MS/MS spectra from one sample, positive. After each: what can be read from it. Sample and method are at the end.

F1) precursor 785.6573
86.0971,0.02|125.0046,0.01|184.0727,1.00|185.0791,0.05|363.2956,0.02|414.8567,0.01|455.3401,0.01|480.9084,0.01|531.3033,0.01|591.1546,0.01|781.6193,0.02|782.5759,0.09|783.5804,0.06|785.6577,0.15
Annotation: [M+H]+ of SM 40:2;O2, C45H89N2O6P. Retention time: 321 s.
Peaks: 785.6577 = C45H90N2O6P+ (precursor); 184.0727 = C5H15NO4P+

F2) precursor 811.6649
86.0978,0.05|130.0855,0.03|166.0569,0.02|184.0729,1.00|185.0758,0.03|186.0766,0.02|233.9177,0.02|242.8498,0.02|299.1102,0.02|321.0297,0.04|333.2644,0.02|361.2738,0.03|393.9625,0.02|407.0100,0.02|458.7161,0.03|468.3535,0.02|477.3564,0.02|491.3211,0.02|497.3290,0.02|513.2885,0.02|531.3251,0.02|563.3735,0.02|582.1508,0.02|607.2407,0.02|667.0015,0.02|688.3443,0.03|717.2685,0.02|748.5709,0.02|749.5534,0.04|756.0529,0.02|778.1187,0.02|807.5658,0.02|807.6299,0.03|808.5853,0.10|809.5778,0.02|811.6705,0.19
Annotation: [M+H]+ of SM 42:3;O2, C47H91N2O6P (rule-based lipid annotation). Only the total of carbons and double bonds is known. Retention time: 321 s.
Peaks: 811.6705 = C47H92N2O6P+ (precursor); 184.0729 = C5H15NO4P+

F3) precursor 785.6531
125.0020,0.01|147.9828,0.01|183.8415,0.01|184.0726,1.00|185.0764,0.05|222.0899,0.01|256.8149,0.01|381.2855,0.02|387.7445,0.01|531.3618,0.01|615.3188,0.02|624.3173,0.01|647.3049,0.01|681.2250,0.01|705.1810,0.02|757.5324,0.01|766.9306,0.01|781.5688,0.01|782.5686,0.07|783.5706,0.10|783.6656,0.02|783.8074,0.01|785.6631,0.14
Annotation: [M+H]+ of SM 40:2;O2, C45H89N2O6P (rule-based lipid annotation). Only the total of carbons and double bonds is known. Retention time: 323 s.
Peaks: 184.0726 = C5H15NO4P+

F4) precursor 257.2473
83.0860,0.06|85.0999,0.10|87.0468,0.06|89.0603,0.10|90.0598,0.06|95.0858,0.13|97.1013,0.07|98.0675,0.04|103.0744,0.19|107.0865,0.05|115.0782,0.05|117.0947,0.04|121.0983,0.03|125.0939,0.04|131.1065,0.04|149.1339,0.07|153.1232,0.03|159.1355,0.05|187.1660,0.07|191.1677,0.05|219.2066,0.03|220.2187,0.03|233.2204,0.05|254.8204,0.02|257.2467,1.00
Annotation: Likely formula C16H32O2 ([M+H]+, ion C16H33O2+). Retention time: 326 s.
Ranked candidates for C16H32O2 [M+H]+: Methyl pentadecanoate, CCCCCCCCCCCCCCC(=O)OC: 0.32; not listed: 0.68
Peaks: 257.2467 = C16H33O2+ (precursor); 159.1355 = C9H19O2+ loss of C7H14; 131.1065 = C7H15O2+ loss of C9H18; 125.0939 = C8H13O+ loss of C8H20O; 107.0865 = C8H11+ loss of C8H22O2; 103.0744 = C5H11O2+ loss of C11H22; 97.1013 = C7H13+ loss of C9H20O2; 95.0858 = C7H11+ loss of C9H22O2; 85.0999 = C6H13+ loss of C10H20O2; 83.0860 = C6H11+ loss of C10H22O2

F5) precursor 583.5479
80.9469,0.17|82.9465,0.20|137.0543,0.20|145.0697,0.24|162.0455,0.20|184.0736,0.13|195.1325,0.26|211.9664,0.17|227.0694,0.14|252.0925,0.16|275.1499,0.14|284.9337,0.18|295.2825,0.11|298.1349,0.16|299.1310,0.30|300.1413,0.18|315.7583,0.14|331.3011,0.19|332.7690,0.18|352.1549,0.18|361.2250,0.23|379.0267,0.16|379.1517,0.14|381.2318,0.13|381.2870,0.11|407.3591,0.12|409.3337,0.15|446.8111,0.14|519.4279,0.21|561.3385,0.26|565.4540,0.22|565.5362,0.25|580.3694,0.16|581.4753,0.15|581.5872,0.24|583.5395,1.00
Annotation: Not annotated. Retention time: 336 s.

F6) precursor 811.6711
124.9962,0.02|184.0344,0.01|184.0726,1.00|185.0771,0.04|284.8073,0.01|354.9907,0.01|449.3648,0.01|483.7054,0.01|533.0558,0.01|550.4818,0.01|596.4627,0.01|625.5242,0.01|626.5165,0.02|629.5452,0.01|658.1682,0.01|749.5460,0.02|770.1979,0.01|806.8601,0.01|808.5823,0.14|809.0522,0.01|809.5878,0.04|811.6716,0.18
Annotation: Lipid: SM 42:3;O2 (C47H91N2O6P, [M+H]+). Retention time: 342 s.
Peaks: 811.6716 = C47H92N2O6P+ (precursor); 184.0726 = C5H15NO4P+

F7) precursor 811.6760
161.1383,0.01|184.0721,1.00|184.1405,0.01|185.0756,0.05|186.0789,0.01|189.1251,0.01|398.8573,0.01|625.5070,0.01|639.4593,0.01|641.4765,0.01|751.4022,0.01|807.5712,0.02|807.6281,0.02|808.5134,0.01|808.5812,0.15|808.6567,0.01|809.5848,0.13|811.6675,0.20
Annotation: Likely formula C47H91N2O6P ([M+H]+, ion C47H92N2O6P+). Retention time: 351 s.
Peaks: 811.6675 = C47H92N2O6P+ (precursor); 184.0721 = C5H15NO4P+

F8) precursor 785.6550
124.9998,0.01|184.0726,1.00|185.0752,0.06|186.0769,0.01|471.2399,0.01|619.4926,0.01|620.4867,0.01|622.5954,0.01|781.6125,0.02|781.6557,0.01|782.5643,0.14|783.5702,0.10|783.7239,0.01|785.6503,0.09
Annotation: sphingomyelin; SM 40:2;O2; C45H89N2O6P; [M+H]+. Retention time: 352 s.
Peaks: 785.6503 = C45H90N2O6P+ (precursor); 184.0726 = C5H15NO4P+

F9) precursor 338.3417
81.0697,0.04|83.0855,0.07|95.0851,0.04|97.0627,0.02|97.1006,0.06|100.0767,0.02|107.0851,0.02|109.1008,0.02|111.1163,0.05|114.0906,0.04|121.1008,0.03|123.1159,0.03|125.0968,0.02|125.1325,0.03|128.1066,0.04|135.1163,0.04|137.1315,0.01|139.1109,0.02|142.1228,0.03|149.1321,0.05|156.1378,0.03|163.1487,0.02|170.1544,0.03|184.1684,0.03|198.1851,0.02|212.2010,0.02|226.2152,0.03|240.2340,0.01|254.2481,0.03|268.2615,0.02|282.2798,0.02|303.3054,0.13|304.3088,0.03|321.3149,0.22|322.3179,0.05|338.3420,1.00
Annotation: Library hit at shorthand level: FA 22:1 amide | C22H43NO | [M+H]+. Retention time: 355 s.
Peaks: 338.3420 = C22H44NO+ (precursor); 321.3149 = C22H41O+ loss of NH3; 303.3054 = C22H39+ loss of H2O + NH3; 282.2798 = C18H36NO+ loss of C4H8; 268.2615 = C17H34NO+ loss of C5H10; 254.2481 = C16H32NO+ loss of C6H12; 226.2152 = C14H28NO+ loss of C8H16; 212.2010 = C13H26NO+ loss of C9H18; 198.1851 = C12H24NO+ loss of C10H20; 184.1684 = C11H22NO+ loss of C11H22; 170.1544 = C10H20NO+ loss of C12H24; 163.1487 = C12H19+ loss of C10H25NO; 156.1378 = C9H18NO+ loss of C13H26; 149.1321 = C11H17+ loss of C11H27NO; 142.1228 = C8H16NO+ loss of C14H28; 139.1109 = C9H15O+ loss of C13H29N; 137.1315 = C10H17+; 135.1163 = C10H15+; 128.1066 = C7H14NO+; 125.1325 = C9H17+; 125.0968 = C8H13O+; 123.1159 = C9H15+; 121.1008 = C9H13+; 114.0906 = C6H12NO+; 111.1163 = C8H15+; 109.1008 = C8H13+; 107.0851 = C8H11+; 100.0767 = C5H10NO+; 97.1006 = C7H13+; 97.0627 = C6H9O+; 95.0851 = C7H11+; 83.0855 = C6H11+; 81.0697 = C6H9+

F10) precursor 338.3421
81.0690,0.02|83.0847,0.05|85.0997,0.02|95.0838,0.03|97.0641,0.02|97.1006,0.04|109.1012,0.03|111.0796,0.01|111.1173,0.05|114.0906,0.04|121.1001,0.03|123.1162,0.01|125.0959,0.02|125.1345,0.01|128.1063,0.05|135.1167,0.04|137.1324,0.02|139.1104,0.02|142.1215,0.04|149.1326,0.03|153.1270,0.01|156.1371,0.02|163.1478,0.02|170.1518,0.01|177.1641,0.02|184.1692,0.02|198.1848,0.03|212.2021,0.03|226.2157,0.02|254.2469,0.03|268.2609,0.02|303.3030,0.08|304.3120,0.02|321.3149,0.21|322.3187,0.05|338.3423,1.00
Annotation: C22H43NO, seen as [M+H]+: FA 22:1 amide. Retention time: 356 s.
Peaks: 338.3423 = C22H44NO+ (precursor); 321.3149 = C22H41O+ loss of NH3; 303.3030 = C22H39+ loss of H2O + NH3; 268.2609 = C17H34NO+ loss of C5H10; 254.2469 = C16H32NO+ loss of C6H12; 226.2157 = C14H28NO+ loss of C8H16; 212.2021 = C13H26NO+ loss of C9H18; 198.1848 = C12H24NO+ loss of C10H20; 184.1692 = C11H22NO+ loss of C11H22; 177.1641 = C13H21+ loss of C9H23NO; 170.1518 = C10H20NO+ loss of C12H24; 163.1478 = C12H19+ loss of C10H25NO; 156.1371 = C9H18NO+ loss of C13H26; 153.1270 = C10H17O+ loss of C12H27N; 149.1326 = C11H17+ loss of C11H27NO; 142.1215 = C8H16NO+ loss of C14H28; 139.1104 = C9H15O+ loss of C13H29N; 137.1324 = C10H17+; 135.1167 = C10H15+; 128.1063 = C7H14NO+; 125.0959 = C8H13O+; 123.1162 = C9H15+; 121.1001 = C9H13+; 114.0906 = C6H12NO+; 111.1173 = C8H15+; 111.0796 = C7H11O+; 109.1012 = C8H13+; 97.1006 = C7H13+; 97.0641 = C6H9O+; 95.0838 = C7H11+; 85.0997 = C6H13+; 83.0847 = C6H11+; 81.0690 = C6H9+

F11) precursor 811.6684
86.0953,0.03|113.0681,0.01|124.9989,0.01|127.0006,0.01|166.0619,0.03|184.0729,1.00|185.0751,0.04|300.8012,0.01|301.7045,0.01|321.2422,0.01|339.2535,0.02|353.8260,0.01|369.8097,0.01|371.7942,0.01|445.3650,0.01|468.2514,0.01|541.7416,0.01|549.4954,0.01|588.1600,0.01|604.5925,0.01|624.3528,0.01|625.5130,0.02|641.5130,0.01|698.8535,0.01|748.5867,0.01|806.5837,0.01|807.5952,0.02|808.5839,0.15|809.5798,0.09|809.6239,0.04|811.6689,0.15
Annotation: Fragments are those of a sphingomyelin. Mass fits SM 42:3;O2, C47H91N2O6P, as [M+H]+. Retention time: 360 s.

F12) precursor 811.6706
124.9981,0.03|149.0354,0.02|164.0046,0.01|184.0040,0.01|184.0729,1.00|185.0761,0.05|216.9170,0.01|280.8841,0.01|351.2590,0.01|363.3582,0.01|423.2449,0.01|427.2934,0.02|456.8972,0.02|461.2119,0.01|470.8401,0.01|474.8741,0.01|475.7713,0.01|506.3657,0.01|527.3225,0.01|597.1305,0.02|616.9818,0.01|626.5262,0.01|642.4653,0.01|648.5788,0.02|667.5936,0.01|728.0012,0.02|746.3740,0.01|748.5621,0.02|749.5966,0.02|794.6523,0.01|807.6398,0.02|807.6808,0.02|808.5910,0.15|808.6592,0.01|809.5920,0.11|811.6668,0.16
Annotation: Level 3: SM 42:3;O2 | C47H91N2O6P | [M+H]+. Sum composition; the individual chains are not resolved. Retention time: 361 s.

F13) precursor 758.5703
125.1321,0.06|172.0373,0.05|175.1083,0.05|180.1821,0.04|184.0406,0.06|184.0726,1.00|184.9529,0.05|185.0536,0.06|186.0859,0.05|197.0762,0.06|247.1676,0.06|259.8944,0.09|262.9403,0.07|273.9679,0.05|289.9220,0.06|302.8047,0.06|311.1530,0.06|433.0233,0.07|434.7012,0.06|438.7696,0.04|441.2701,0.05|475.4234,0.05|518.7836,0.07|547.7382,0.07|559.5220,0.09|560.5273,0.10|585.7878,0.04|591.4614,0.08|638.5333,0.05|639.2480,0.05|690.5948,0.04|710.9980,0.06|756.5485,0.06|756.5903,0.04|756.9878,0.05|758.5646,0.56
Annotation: phosphatidylcholine; PC 34:2; C42H80NO8P; [M+H]+. Retention time: 369 s.
Peaks: 758.5646 = C42H81NO8P+ (precursor); 475.4234 = C28H60O3P+; 247.1676 = C16H23O2+; 184.0726 = C5H15NO4P+; 125.1321 = C9H17+

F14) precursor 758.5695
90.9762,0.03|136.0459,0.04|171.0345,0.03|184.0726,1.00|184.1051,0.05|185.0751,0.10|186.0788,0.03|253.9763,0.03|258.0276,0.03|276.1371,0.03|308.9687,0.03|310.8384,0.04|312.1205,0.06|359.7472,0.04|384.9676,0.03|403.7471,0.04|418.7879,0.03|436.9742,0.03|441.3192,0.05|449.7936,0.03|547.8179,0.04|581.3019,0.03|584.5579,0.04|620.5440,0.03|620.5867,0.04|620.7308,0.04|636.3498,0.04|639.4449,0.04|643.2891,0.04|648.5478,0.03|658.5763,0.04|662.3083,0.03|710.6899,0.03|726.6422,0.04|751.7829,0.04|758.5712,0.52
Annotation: Fragments are those of a phosphatidylcholine. Mass fits PC 34:2, C42H80NO8P, as [M+H]+. Retention time: 372 s.
Peaks: 758.5712 = C42H81NO8P+ (precursor); 658.5763 = C42H76NO4+ loss of H5O4P; 184.0726 = C5H15NO4P+

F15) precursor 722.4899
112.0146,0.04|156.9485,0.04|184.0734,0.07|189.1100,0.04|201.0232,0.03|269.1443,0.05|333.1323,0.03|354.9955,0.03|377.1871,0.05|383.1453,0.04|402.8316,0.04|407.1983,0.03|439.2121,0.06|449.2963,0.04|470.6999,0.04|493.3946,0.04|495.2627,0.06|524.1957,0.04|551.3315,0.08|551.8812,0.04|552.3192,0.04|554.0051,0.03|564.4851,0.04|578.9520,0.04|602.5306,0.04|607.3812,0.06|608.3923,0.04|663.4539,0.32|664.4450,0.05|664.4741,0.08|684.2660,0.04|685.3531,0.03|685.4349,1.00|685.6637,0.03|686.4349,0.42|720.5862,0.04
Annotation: No annotation. Retention time: 376 s.

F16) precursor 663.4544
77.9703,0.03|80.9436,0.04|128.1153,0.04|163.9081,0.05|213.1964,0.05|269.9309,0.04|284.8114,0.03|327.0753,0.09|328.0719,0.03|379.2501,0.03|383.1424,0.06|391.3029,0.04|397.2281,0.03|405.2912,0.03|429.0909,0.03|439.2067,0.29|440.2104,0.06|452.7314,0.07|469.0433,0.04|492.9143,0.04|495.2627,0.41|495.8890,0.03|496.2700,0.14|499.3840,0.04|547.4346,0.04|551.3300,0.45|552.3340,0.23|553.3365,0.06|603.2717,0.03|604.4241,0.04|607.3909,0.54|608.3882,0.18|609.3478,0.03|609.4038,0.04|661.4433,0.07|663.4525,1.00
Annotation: Level 3: C42H63O4P | [M+H]+ | Tris(2,4-di-tert-butylphenyl)phosphate or isomer | c1(C(C)(C)C)cc(C(C)(C)C)ccc1OP(=O)(Oc1ccc(C(C)(C)C)cc1C(C)(C)C)Oc1ccc(C(C)(C)C)cc1C(C)(C)C. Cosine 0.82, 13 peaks. Possibly an in-source product of F15. Retention time: 377 s.
Peaks: 663.4525 = C42H64O4P+ (precursor); 609.4038 = C38H58O4P+ loss of C4H6; 607.3909 = C38H56O4P+ loss of C4H8; 551.3300 = C34H48O4P+ loss of C8H16; 495.2627 = C30H40O4P+ loss of C12H24; 383.1424 = C22H24O4P+; 327.0753 = C18H16O4P+

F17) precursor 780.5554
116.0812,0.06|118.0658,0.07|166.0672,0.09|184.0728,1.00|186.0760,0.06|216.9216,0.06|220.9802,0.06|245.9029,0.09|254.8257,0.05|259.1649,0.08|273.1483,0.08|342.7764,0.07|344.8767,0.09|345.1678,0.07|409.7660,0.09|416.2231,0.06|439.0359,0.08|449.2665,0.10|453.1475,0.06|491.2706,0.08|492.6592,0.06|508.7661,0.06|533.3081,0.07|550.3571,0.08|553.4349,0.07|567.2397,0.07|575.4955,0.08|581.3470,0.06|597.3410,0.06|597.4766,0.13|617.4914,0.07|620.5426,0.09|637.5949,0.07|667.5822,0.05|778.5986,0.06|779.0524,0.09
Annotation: Level 3: PC 36:5 | C44H78NO8P | [M+H]+. Retention time: 380 s.
Peaks: 553.4349 = C33H62O4P+; 491.2706 = C24H44O8P+; 449.2665 = C22H42O7P+; 273.1483 = C17H21O3+; 184.0728 = C5H15NO4P+; 118.0658 = C8H8N+

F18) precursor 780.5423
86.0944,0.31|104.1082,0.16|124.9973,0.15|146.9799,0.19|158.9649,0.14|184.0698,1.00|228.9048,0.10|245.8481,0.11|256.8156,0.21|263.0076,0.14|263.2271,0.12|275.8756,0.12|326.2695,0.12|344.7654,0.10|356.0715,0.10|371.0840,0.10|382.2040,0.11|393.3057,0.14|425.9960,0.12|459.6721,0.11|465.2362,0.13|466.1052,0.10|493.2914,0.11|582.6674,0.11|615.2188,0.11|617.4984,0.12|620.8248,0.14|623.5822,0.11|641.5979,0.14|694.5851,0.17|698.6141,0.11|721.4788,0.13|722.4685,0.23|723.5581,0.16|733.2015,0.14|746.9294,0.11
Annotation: The ion is C42H80NNaO8P+. Likely class: Glycerophospholipids. This ion alone may not settle the call. Retention time: 386 s.
Peaks: 722.4685 = C38H70NNaO8P+ loss of C4H10; 721.4788 = C39H71NaO8P+ loss of C3H9N; 465.2362 = C23H39NaO6P+; 146.9799 = C2H5NaO4P+; 104.1082 = C5H14NO+; 86.0944 = C5H12N+

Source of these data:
Organism: Homo sapiens
MS platform: maXis
Study: DrugMetabolism
Tags: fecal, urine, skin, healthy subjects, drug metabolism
